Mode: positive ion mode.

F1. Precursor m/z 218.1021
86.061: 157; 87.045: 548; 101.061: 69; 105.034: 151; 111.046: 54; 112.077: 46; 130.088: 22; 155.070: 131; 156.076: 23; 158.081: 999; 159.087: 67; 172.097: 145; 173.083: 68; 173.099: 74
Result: Likely formula C9H15NO5 ([M+H]+, ion C9H16NO5+). Class: Carboxylic acids and derivatives. It comes off at 244 s.
Peak formulas, by exact mass: 86.061 C4H8NO+ | 87.045 C4H7O2+ | 105.034 C7H5O+ | 155.070 C8H11O3+ loss of CH5NO2 | 158.081 C7H12NO3+ loss of C2H4O2 | 172.097 C8H14NO3+ loss of CH2O2
Possible structures for C9H15NO5 [M+H]+ (probability): 2-[2-acetyloxyethyl(formyl)amino]ethyl acetate, CC(=O)OCCN(C=O)CCOC(C)=O, p=0.11 | not listed, p=0.89

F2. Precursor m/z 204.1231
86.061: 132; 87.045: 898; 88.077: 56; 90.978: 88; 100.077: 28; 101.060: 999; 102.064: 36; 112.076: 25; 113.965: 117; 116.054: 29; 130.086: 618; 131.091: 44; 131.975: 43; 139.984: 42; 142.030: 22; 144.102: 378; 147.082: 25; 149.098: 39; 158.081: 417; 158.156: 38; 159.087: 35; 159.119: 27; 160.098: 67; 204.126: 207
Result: The ion is C9H18NO4+. Class: Carboxylic acids and derivatives. It comes off at 243 s.
Peak formulas, by exact mass: 87.045 C4H7O2+ | 101.060 C5H9O2+ | 130.086 C6H12NO2+ loss of C3H6O2 | 144.102 C7H14NO2+ loss of C2H4O2 | 158.081 C7H12NO3+ loss of C2H6O | 160.098 C7H14NO3+ loss of C2H4O | 204.126 C9H18NO4+ precursor

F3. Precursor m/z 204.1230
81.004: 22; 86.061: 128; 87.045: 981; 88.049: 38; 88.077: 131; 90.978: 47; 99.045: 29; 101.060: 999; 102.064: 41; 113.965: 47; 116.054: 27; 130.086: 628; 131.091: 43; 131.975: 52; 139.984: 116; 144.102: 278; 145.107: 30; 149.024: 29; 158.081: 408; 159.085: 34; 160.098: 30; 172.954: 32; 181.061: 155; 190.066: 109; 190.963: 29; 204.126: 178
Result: The ion is C9H18NO4+. Class: Carboxylic acids and derivatives. It comes off at 237 s.
Peak formulas, by exact mass: 87.045 C4H7O2+ | 101.060 C5H9O2+ | 130.086 C6H12NO2+ loss of C3H6O2 | 144.102 C7H14NO2+ loss of C2H4O2 | 158.081 C7H12NO3+ loss of C2H6O

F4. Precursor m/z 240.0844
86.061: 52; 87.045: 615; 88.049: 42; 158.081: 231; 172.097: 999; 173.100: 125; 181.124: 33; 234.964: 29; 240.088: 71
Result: Likely formula C9H15NO5 ([M+Na]+, ion C9H15NNaO5+). Class: Carboxylic acids and derivatives. This ion alone may not settle the call. It comes off at 241 s.
Peak formulas, by exact mass: 87.045 C4H7O2+ | 158.081 C7H12NO3+ loss of C2H3NaO2 | 172.097 C8H14NO3+ loss of CHNaO2

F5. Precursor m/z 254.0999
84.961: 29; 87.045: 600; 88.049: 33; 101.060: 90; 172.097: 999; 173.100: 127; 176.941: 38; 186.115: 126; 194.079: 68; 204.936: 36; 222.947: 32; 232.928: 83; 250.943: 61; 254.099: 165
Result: Likely formula C10H17NO5 ([M+Na]+, ion C10H17NNaO5+). Class: Carboxylic acids and derivatives. This ion alone may not settle the call. It comes off at 241 s.
Peak formulas, by exact mass: 87.045 C4H7O2+ | 101.060 C5H9O2+ | 172.097 C8H14NO3+ loss of C2H3NaO2 | 194.079 C8H13NNaO3+ loss of C2H4O2 | 254.099 C10H17NNaO5+ precursor

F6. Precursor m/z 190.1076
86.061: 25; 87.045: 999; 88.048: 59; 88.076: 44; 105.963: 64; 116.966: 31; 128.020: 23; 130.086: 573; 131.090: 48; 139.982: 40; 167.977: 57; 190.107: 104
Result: The ion is C8H16NO4+. Class: Carboxylic acids and derivatives. It comes off at 242 s.
Peak formulas, by exact mass: 87.045 C4H7O2+ | 88.076 C4H10NO+ | 130.086 C6H12NO2+ loss of C2H4O2 | 190.107 C8H16NO4+ precursor

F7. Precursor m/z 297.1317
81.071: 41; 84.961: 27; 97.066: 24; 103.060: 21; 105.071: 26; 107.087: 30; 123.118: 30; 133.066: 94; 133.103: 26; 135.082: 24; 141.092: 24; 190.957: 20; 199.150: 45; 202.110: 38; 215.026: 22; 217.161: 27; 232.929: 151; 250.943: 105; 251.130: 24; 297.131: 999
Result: Unassigned. It comes off at 236 s.

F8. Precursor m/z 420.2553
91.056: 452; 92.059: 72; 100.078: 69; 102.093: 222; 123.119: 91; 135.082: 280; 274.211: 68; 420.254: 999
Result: Unassigned. It comes off at 238 s.

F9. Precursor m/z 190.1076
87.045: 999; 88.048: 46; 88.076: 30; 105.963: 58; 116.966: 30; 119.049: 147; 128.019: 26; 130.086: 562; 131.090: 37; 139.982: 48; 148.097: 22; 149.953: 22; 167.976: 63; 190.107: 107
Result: The ion is C8H16NO4+. It comes off at 236 s.
Peak formulas, by exact mass: 87.045 C4H7O2+ | 119.049 C8H7O+ loss of H9NO3 | 130.086 C6H12NO2+ loss of C2H4O2 | 190.107 C8H16NO4+ precursor

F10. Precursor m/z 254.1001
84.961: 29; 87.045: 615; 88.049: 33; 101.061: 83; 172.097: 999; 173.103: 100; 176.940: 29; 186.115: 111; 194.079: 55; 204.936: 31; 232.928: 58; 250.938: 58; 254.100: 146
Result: Likely formula C10H17NO5 ([M+Na]+, ion C10H17NNaO5+). Class: Carboxylic acids and derivatives. This ion alone may not settle the call. It comes off at 235 s.
Peak formulas, by exact mass: 87.045 C4H7O2+ | 172.097 C8H14NO3+ loss of C2H3NaO2 | 194.079 C8H13NNaO3+ loss of C2H4O2 | 254.100 C10H17NNaO5+ precursor

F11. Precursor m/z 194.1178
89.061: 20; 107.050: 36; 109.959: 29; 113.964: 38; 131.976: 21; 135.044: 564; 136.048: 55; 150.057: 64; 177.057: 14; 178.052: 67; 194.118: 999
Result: The ion is C11H16NO2+. It comes off at 245 s.
Peak formulas, by exact mass: 107.050 C7H7O+ loss of C4H9NO | 135.044 C8H7O2+ loss of C3H9N | 194.118 C11H16NO2+ precursor

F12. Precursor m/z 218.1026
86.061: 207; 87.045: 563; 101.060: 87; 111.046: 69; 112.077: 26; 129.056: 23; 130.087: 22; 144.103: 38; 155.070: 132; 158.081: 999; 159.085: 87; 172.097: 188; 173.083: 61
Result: Likely formula C9H15NO5 ([M+H]+, ion C9H16NO5+). Class: Carboxylic acids and derivatives. It comes off at 234 s.
Peak formulas, by exact mass: 86.061 C4H8NO+ | 87.045 C4H7O2+ | 101.060 C5H9O2+ | 155.070 C8H11O3+ loss of CH5NO2 | 158.081 C7H12NO3+ loss of C2H4O2 | 172.097 C8H14NO3+ loss of CH2O2
Possible structures for C9H15NO5 [M+H]+ (probability): 2-[2-acetyloxyethyl(formyl)amino]ethyl acetate, CC(=O)OCCN(C=O)CCOC(C)=O, p=0.11 | not listed, p=0.89

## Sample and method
Organism or sample type: Zea mays
MS platform: Q-Exactive
Health: infected
Method: Q-Exactive LC-MS/MS
Project: 3D-Maize I
